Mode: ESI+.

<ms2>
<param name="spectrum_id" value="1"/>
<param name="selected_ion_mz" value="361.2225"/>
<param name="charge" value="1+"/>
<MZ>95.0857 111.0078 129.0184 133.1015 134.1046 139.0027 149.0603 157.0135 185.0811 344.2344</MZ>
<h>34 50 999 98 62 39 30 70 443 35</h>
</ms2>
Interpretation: [M+H]+ of C18H32O7: Tributyl citrate, CCCCOC(=O)CC(O)(CC(=O)OCCCC)C(=O)OCCCC, or an isomer much like it. Class: Carboxylic acids and derivatives. Estimated probability 0.97. RT 640 s.
Assigned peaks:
- m/z 111.0078 C5H3O3+
- m/z 129.0184 C5H5O4+
- m/z 133.1015 C10H13+
- m/z 157.0135 C6H5O5+
- m/z 185.0811 C9H13O4+
Ranked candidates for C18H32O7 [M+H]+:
- Tributyl citrate, CCCCOC(=O)CC(O)(CC(=O)OCCCC)C(=O)OCCCC 0.29
- tris(2-methylpropyl) 2-hydroxypropane-1,2,3-tricarboxylate, CC(C)COC(=O)CC(O)(CC(=O)OCC(C)C)C(=O)OCC(C)C 0.04
- none of these 0.67

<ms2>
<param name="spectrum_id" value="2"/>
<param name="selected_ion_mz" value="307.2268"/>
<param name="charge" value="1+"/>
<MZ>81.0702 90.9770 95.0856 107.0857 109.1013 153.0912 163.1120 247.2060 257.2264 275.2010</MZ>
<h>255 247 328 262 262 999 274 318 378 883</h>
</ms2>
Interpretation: Ion formula C19H31O3+; adduct and structure open. Estimated probability 1.00. RT 638 s.
Assigned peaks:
- m/z 81.0702 C6H9+
- m/z 95.0856 C7H11+
- m/z 107.0857 C8H11+
- m/z 109.1013 C8H13+
- m/z 153.0912 C9H13O2+
- m/z 163.1120 C11H15O+
- m/z 247.2060 C17H27O+ (C2H4O2 lost)
- m/z 275.2010 C18H27O2+ (CH4O lost)

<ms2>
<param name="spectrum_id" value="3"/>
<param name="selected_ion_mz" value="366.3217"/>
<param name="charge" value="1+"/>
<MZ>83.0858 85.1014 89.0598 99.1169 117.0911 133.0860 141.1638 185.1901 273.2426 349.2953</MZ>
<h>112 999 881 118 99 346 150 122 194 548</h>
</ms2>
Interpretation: C19H44NO5+; most likely C19H40O5 as [M+NH4]+. No structure assigned. Class: Organooxygen compounds. Estimated probability 0.99. RT 640 s.
Assigned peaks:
- m/z 83.0858 C6H11+
- m/z 85.1014 C6H13+
- m/z 99.1169 C7H15+
- m/z 117.0911 C6H13O2+
- m/z 141.1638 C10H21+
- m/z 185.1901 C12H25O+
- m/z 273.2426 C16H33O3+ (C3H11NO2 lost)
- m/z 349.2953 C19H41O5+ (NH3 lost)

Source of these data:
Source given for the study: environmental samples
MS platform: Q Exactive
Study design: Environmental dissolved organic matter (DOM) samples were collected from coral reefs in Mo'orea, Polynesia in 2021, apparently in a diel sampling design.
Material: reef water dissolved organic matter
Setting: coral reef
Project: Moorea2021 Diel PearlJam Recharge
